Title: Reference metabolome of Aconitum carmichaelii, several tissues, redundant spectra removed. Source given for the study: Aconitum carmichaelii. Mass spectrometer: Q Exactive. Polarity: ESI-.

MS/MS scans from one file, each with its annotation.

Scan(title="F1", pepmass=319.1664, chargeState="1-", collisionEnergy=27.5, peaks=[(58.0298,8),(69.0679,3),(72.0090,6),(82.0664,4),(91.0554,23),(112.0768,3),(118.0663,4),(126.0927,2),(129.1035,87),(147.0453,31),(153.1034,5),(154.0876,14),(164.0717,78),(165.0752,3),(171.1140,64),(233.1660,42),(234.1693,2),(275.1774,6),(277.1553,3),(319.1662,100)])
Ion formula C17H23N2O4-; adduct and structure open. Likely class: Carboxylic acids and derivatives.
Fragment ions: m/z 319.1662 C17H23N2O4- precursor; m/z 275.1774 C16H23N2O2- loss of CO2; m/z 233.1660 C14H21N2O- loss of C3H2O3; m/z 171.1140 C8H15N2O2-; m/z 164.0717 C9H10NO2-; m/z 154.0876 C8H12NO2-; m/z 153.1034 C8H13N2O-; m/z 147.0453 C9H7O2-; m/z 129.1035 C6H13N2O-; m/z 118.0663 C8H8N-; m/z 91.0554 C7H7-; m/z 82.0664 C5H8N-; m/z 72.0090 C2H2NO2-; m/z 58.0298 C2H4NO-

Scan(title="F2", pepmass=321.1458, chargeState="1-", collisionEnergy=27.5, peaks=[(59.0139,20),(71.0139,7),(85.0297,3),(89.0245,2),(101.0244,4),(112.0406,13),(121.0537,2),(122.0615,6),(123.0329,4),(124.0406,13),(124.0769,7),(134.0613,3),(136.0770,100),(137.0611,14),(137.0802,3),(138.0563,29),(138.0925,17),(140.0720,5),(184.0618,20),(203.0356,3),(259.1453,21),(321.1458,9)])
Ion formula C16H21N2O5-; adduct and structure open.
Fragment ions: m/z 321.1458 C16H21N2O5- precursor; m/z 259.1453 C15H19N2O2- loss of CH2O3; m/z 184.0618 C8H10NO4-; m/z 140.0720 C7H10NO2-; m/z 138.0925 C8H12NO-; m/z 138.0563 C7H8NO2-; m/z 137.0611 C8H9O2-; m/z 136.0770 C8H10NO-; m/z 124.0769 C7H10NO-; m/z 124.0406 C6H6NO2-; m/z 122.0615 C7H8NO-; m/z 112.0406 C5H6NO2-; m/z 101.0244 C4H5O3-; m/z 71.0139 C3H3O2-; m/z 59.0139 C2H3O2-

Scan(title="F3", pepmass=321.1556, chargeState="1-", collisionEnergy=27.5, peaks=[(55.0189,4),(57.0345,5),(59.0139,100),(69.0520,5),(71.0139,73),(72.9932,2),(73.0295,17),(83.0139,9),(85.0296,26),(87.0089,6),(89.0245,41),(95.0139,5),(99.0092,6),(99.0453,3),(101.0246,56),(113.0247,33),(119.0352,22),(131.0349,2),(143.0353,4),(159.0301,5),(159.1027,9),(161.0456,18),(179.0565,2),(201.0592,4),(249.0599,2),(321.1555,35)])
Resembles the [M-H]- spectrum of a known compound (CC(O)C=CC1C(C)C(OC2OC(CO)C(O)C(O)C2O)C(O)CC1(C)C, m/z 389.2181); the precursor differs by -C5H8. Formula C14H26O8, [M-H]-. Treat the relationship as a lead only.
Fragment ions: m/z 321.1555 C14H25O8- precursor; m/z 161.0456 C6H9O5-; m/z 159.1027 C8H15O3-; m/z 159.0301 C6H7O5-; m/z 143.0353 C6H7O4-; m/z 119.0352 C4H7O4-; m/z 113.0247 C5H5O3-; m/z 101.0246 C4H5O3-; m/z 99.0092 C4H3O3-; m/z 95.0139 C5H3O2-; m/z 89.0245 C3H5O3-; m/z 87.0089 C3H3O3-; m/z 85.0296 C4H5O2-; m/z 83.0139 C4H3O2-; m/z 73.0295 C3H5O2-; m/z 72.9932 C2HO3-; m/z 71.0139 C3H3O2-; m/z 59.0139 C2H3O2-; m/z 57.0345 C3H5O-; m/z 55.0189 C3H3O-

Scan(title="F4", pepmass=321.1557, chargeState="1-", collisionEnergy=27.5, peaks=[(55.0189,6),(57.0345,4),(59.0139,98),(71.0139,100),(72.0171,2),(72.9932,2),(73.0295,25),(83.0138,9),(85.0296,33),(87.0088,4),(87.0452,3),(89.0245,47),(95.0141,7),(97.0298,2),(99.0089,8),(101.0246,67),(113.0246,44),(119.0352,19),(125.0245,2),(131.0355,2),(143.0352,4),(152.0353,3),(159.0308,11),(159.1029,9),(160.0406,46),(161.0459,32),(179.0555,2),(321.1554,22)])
Ion C14H25O8-, likely [M-H]- of C14H26O8; structure open.
Fragment ions: m/z 321.1554 C14H25O8- precursor; m/z 161.0459 C6H9O5-; m/z 159.1029 C8H15O3-; m/z 159.0308 C6H7O5-; m/z 119.0352 C4H7O4-; m/z 113.0246 C5H5O3-; m/z 101.0246 C4H5O3-; m/z 99.0089 C4H3O3-; m/z 95.0141 C5H3O2-; m/z 89.0245 C3H5O3-; m/z 87.0088 C3H3O3-; m/z 85.0296 C4H5O2-; m/z 83.0138 C4H3O2-; m/z 73.0295 C3H5O2-; m/z 71.0139 C3H3O2-; m/z 59.0139 C2H3O2-; m/z 57.0345 C3H5O-; m/z 55.0189 C3H3O-

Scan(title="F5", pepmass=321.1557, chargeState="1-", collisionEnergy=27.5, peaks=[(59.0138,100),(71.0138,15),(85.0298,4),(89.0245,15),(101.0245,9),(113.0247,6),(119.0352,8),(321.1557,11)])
Ion C14H25O8-, likely [M-H]- of C14H26O8; structure open.
Fragment ions: m/z 321.1557 C14H25O8- precursor; m/z 119.0352 C4H7O4-; m/z 113.0247 C5H5O3-; m/z 101.0245 C4H5O3-; m/z 89.0245 C3H5O3-; m/z 71.0138 C3H3O2-; m/z 59.0138 C2H3O2-

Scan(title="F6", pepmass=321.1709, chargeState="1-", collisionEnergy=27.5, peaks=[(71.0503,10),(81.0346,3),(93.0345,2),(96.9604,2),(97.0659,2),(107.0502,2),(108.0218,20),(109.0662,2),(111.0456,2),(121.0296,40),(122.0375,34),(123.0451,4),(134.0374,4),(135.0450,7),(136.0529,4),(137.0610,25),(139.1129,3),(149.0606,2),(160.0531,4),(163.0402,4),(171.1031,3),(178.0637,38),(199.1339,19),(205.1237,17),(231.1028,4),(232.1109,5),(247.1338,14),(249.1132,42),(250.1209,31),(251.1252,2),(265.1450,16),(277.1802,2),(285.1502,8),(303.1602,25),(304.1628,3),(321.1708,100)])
Ion formula C18H25O5-; adduct and structure open.
Fragment ions: m/z 321.1708 C18H25O5- precursor; m/z 303.1602 C18H23O4- loss of H2O; m/z 285.1502 C18H21O3- loss of 2 H2O; m/z 277.1802 C17H25O3- loss of CO2; m/z 265.1450 C15H21O4- loss of C3H4O; m/z 250.1209 C14H18O4-•; m/z 249.1132 C14H17O4- loss of C4H8O; m/z 247.1338 C15H19O3- loss of C3H6O2; m/z 232.1109 C14H16O3-•; m/z 231.1028 C14H15O3- loss of C4H10O2; m/z 205.1237 C13H17O2-; m/z 199.1339 C11H19O3-; m/z 178.0637 C10H10O3-•; m/z 171.1031 C9H15O3-; m/z 163.0402 C9H7O3-; m/z 160.0531 C10H8O2-•; m/z 149.0606 C9H9O2-; m/z 139.1129 C9H15O-; m/z 137.0610 C8H9O2-; m/z 135.0450 C8H7O2-; m/z 123.0451 C7H7O2-; m/z 122.0375 C7H6O2-•; m/z 121.0296 C7H5O2-; m/z 111.0456 C6H7O2-; m/z 109.0662 C7H9O-; m/z 108.0218 C6H4O2-•; m/z 97.0659 C6H9O-; m/z 93.0345 C6H5O-; m/z 81.0346 C5H5O-; m/z 71.0503 C4H7O-

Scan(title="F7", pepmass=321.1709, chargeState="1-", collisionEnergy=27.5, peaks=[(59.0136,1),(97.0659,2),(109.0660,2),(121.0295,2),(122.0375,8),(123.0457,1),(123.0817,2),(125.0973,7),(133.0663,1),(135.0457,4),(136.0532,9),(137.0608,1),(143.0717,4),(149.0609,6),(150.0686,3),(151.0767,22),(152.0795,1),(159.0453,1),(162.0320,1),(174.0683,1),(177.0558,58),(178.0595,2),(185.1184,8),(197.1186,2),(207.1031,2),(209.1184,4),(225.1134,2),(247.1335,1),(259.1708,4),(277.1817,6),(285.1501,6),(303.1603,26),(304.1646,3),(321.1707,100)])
Ion C18H25O5-, likely [M-H]- of C18H26O5; structure open.
Fragment ions: m/z 321.1707 C18H25O5- precursor; m/z 303.1603 C18H23O4- loss of H2O; m/z 285.1501 C18H21O3- loss of 2 H2O; m/z 277.1817 C17H25O3- loss of CO2; m/z 259.1708 C17H23O2- loss of CH2O3; m/z 209.1184 C12H17O3-; m/z 185.1184 C10H17O3-; m/z 177.0558 C10H9O3-; m/z 151.0767 C9H11O2-; m/z 149.0609 C9H9O2-; m/z 143.0717 C7H11O3-; m/z 136.0532 C8H8O2-•; m/z 135.0457 C8H7O2-; m/z 125.0973 C8H13O-; m/z 122.0375 C7H6O2-•; m/z 97.0659 C6H9O-

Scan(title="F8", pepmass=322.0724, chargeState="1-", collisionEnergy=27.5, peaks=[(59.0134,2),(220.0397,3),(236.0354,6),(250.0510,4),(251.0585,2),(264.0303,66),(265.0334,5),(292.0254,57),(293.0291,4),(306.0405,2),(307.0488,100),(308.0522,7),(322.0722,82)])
Ion C18H12NO5-, likely [M-H]- of C18H13NO5; structure open.
Possible structures for C18H13NO5 [M-H]- (probability): COc1cc(OC)c2cc3c4c(cc5c(c4c2c1)OCO5)C(O)=N3: 0.10; COc1cc2c3c(cc4ccc(O)cc4c3c1OC)NC(=O)C2=O (in silico): 0.09; other: 0.81
Fragment ions: m/z 322.0722 C18H12NO5- precursor; m/z 307.0488 C17H9NO5-•; m/z 250.0510 C15H8NO3- loss of C3H4O2

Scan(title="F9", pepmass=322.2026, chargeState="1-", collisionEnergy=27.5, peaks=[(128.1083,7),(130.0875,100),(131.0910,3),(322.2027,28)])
Ion C18H28NO4-, likely [M-H]- of C18H29NO4; structure open. Likely class: Carboxylic acids and derivatives.
Possible structures for C18H29NO4 [M-H]- (probability): JA-L-Ile, CCC=CCC1C(=O)CCC1CC(=O)NC(C(=O)O)C(C)CC: 0.30; CCC=CCC1C(=O)CCC1CC(=O)NC(CC(C)C)C(=O)O: 0.13; other: 0.57
Fragment ions: m/z 322.2027 C18H28NO4- precursor; m/z 130.0875 C6H12NO2-; m/z 128.1083 C7H14NO-

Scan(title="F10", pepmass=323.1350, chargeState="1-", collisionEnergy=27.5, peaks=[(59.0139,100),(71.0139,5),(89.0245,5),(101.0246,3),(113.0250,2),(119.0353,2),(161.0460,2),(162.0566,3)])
Ion formula C13H23O9-; adduct and structure open.
Fragment ions: m/z 89.0245 C3H5O3-; m/z 71.0139 C3H3O2-; m/z 59.0139 C2H3O2-

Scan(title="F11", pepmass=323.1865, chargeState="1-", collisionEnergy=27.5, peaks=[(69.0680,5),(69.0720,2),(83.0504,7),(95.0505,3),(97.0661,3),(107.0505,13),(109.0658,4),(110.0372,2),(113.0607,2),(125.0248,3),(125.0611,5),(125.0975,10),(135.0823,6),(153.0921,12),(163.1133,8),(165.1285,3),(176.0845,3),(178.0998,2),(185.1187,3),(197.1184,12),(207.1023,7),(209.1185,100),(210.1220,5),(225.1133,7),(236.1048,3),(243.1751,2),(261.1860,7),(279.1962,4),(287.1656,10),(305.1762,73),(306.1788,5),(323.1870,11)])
Ion C18H27O5-, likely [M-H]- of C18H28O5; structure open.
Possible structures for C18H28O5 [M-H]- (probability): CCC=CCC1(O)C(=O)C=CC1(O)CCCCCCCC(=O)O (in silico): 0.13; other: 0.87
Fragment ions: m/z 323.1870 C18H27O5- precursor; m/z 305.1762 C18H25O4- loss of H2O; m/z 287.1656 C18H23O3- loss of 2 H2O; m/z 261.1860 C17H25O2- loss of CH2O3; m/z 225.1133 C12H17O4- loss of C6H10O; m/z 209.1185 C12H17O3-; m/z 207.1023 C12H15O3-; m/z 197.1184 C11H17O3-; m/z 163.1133 C11H15O-; m/z 153.0921 C9H13O2-; m/z 135.0823 C9H11O-; m/z 125.0975 C8H13O-; m/z 125.0611 C7H9O2-; m/z 109.0658 C7H9O-; m/z 107.0505 C7H7O-; m/z 83.0504 C5H7O-

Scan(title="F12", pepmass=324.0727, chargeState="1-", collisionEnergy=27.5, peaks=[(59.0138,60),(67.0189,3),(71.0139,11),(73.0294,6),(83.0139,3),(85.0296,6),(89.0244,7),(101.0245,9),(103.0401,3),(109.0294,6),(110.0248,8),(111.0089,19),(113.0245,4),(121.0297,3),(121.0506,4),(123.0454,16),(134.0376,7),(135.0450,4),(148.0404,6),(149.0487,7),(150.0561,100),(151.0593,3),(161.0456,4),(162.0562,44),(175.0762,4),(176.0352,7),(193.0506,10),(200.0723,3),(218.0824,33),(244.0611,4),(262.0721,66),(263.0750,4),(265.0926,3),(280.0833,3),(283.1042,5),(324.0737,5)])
Ion C14H14NO8-, likely [M-H]- of C14H15NO8; structure open.
Fragment ions: m/z 324.0737 C14H14NO8- precursor; m/z 262.0721 C13H12NO5- loss of CH2O3; m/z 218.0824 C12H12NO3-; m/z 193.0506 C10H9O4-; m/z 176.0352 C9H6NO3-; m/z 175.0762 C11H11O2-; m/z 162.0562 C9H8NO2-; m/z 150.0561 C8H8NO2-; m/z 148.0404 C8H6NO2-; m/z 123.0454 C7H7O2-; m/z 111.0089 C5H3O3-; m/z 110.0248 C5H4NO2-; m/z 109.0294 C6H5O2-; m/z 101.0245 C4H5O3-; m/z 89.0244 C3H5O3-; m/z 85.0296 C4H5O2-; m/z 73.0294 C3H5O2-; m/z 71.0139 C3H3O2-; m/z 59.0138 C2H3O2-

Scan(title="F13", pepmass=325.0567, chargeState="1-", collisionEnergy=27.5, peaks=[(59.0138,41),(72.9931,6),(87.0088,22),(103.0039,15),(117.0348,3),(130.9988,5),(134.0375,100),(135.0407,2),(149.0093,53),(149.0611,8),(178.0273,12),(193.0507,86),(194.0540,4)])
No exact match. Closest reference: feruloyl malate, COc1cc(C=CC(=O)OC(CC(=O)O)C(=O)O)ccc1O ([M-H]- 309.0616), shifted by +15.9949 (+O). So [M-H]- of C14H14O9. Most simply an extra oxygen (hydroxylated or oxidized form), position undetermined. The formula is firmer than the structure.
Fragment ions: m/z 193.0507 C10H9O4-; m/z 178.0273 C9H6O4-•; m/z 149.0611 C9H9O2-; m/z 149.0093 C4H5O6-; m/z 134.0375 C8H6O2-•; m/z 130.9988 C4H3O5-; m/z 117.0348 C8H5O-; m/z 87.0088 C3H3O3-; m/z 72.9931 C2HO3-

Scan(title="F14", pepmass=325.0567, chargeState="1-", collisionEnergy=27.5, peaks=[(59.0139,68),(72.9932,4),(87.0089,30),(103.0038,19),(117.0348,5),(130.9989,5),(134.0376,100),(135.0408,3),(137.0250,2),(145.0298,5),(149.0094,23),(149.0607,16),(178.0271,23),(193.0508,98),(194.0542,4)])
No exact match. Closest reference: feruloyl malate, COc1cc(C=CC(=O)OC(CC(=O)O)C(=O)O)ccc1O ([M-H]- 309.0616), shifted by +15.9949 (+O). Formula C14H14O9, [M-H]-. Likely change: an extra oxygen (hydroxylated or oxidized form). The scaffold is a hypothesis.
Fragment ions: m/z 193.0508 C10H9O4-; m/z 178.0271 C9H6O4-•; m/z 149.0607 C9H9O2-; m/z 149.0094 C4H5O6-; m/z 134.0376 C8H6O2-•; m/z 130.9989 C4H3O5-; m/z 117.0348 C8H5O-; m/z 87.0089 C3H3O3-; m/z 72.9932 C2HO3-; m/z 59.0139 C2H3O2-

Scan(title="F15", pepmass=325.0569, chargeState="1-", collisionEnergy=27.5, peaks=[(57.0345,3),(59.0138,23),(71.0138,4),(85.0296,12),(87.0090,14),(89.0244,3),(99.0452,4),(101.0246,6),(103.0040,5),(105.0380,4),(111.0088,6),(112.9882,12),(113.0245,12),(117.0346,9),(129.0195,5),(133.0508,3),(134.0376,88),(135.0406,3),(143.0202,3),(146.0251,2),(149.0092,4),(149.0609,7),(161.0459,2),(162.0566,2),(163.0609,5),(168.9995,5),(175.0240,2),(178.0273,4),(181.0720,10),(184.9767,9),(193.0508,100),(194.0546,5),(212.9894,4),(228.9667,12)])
Ion C14H13O9-, likely [M-H]- of C14H14O9; structure open. Likely class: Cinnamic acids and derivatives.
Possible structures for C14H14O9 [M-H]- (probability): Fertaric acid, COc1cc(C=CC(=O)OC(C(=O)O)C(O)C(=O)O)ccc1O: 0.49; COc1cc(C=CC(=O)OC(=O)C(O)C(O)C(=O)O)ccc1O: 0.05; other: 0.46
Fragment ions: m/z 193.0508 C10H9O4-; m/z 168.9995 C3H5O8-; m/z 149.0609 C9H9O2-; m/z 149.0092 C4H5O6-; m/z 134.0376 C8H6O2-•; m/z 129.0195 C5H5O4-; m/z 117.0346 C8H5O-; m/z 113.0245 C5H5O3-; m/z 112.9882 C4HO4-; m/z 111.0088 C5H3O3-; m/z 103.0040 C3H3O4-; m/z 101.0246 C4H5O3-; m/z 99.0452 C5H7O2-; m/z 87.0090 C3H3O3-; m/z 85.0296 C4H5O2-; m/z 71.0138 C3H3O2-; m/z 59.0138 C2H3O2-

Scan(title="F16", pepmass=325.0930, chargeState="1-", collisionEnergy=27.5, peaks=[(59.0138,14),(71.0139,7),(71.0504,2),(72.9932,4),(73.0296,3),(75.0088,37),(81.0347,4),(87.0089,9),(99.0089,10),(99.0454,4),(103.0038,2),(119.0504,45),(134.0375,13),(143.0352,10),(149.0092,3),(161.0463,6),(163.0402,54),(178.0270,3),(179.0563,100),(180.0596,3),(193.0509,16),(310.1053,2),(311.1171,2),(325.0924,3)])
Ion C15H17O8-, likely [M-H]- of C15H18O8; structure open.
Fragment ions: m/z 325.0924 C15H17O8- precursor; m/z 193.0509 C10H9O4-; m/z 179.0563 C6H11O6-; m/z 163.0402 C9H7O3-; m/z 161.0463 C6H9O5-; m/z 143.0352 C6H7O4-; m/z 134.0375 C8H6O2-•; m/z 119.0504 C8H7O-; m/z 99.0089 C4H3O3-; m/z 87.0089 C3H3O3-; m/z 75.0088 C2H3O3-; m/z 72.9932 C2HO3-; m/z 71.0139 C3H3O2-; m/z 59.0138 C2H3O2-

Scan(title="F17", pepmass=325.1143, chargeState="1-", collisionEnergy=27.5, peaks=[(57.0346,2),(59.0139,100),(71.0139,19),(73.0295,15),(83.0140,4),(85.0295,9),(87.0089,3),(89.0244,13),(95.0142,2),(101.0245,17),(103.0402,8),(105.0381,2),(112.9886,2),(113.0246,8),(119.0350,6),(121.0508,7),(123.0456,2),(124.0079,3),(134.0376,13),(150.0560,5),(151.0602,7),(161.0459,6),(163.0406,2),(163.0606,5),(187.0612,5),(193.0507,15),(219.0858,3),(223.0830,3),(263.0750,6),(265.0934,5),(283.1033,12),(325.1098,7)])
Ion C12H21O10-, likely [M-H]- of C12H22O10; structure open.
Possible structures for C12H22O10 [M-H]- (probability): CC1OC(OC2OC(CO)C(O)C(O)C2O)C(O)C(O)C1O: 0.33; OCC1OC(OC2C(CO)OCC(O)C2O)C(O)C(O)C1O: 0.04; beta-Glcp-(1->3)-Fucp, CC1OC(O)C(O)C(OC2OC(CO)C(O)C(O)C2O)C1O: 0.04; other: 0.59
Fragment ions: m/z 283.1033 C10H19O9- loss of C2H2O; m/z 265.0934 C10H17O8- loss of C2H4O2; m/z 193.0507 C10H9O4-; m/z 187.0612 C8H11O5-; m/z 163.0606 C6H11O5-; m/z 161.0459 C6H9O5-; m/z 134.0376 C8H6O2-•; m/z 121.0508 C4H9O4-; m/z 119.0350 C4H7O4-; m/z 113.0246 C5H5O3-; m/z 103.0402 C4H7O3-; m/z 101.0245 C4H5O3-; m/z 89.0244 C3H5O3-; m/z 85.0295 C4H5O2-; m/z 73.0295 C3H5O2-; m/z 71.0139 C3H3O2-; m/z 59.0139 C2H3O2-

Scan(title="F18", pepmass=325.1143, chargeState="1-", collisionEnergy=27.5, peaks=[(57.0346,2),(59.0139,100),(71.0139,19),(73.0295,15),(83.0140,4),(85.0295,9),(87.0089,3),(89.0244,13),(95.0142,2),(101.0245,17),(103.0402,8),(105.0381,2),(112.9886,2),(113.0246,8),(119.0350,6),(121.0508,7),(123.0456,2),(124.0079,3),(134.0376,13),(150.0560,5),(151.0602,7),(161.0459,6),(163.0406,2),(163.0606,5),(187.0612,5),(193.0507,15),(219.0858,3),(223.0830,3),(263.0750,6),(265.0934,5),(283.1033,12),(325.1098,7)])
Ion C12H21O10-, likely [M-H]- of C12H22O10; structure open.
Possible structures for C12H22O10 [M-H]- (probability): CC1OC(OC2OC(CO)C(O)C(O)C2O)C(O)C(O)C1O: 0.33; OCC1OC(OC2C(CO)OCC(O)C2O)C(O)C(O)C1O: 0.04; beta-Glcp-(1->3)-Fucp, CC1OC(O)C(O)C(OC2OC(CO)C(O)C(O)C2O)C1O: 0.04; other: 0.59
Fragment ions: m/z 283.1033 C10H19O9- loss of C2H2O; m/z 265.0934 C10H17O8- loss of C2H4O2; m/z 193.0507 C10H9O4-; m/z 187.0612 C8H11O5-; m/z 163.0606 C6H11O5-; m/z 161.0459 C6H9O5-; m/z 134.0376 C8H6O2-•; m/z 121.0508 C4H9O4-; m/z 119.0350 C4H7O4-; m/z 113.0246 C5H5O3-; m/z 103.0402 C4H7O3-; m/z 101.0245 C4H5O3-; m/z 89.0244 C3H5O3-; m/z 85.0295 C4H5O2-; m/z 73.0295 C3H5O2-; m/z 71.0139 C3H3O2-; m/z 59.0139 C2H3O2-
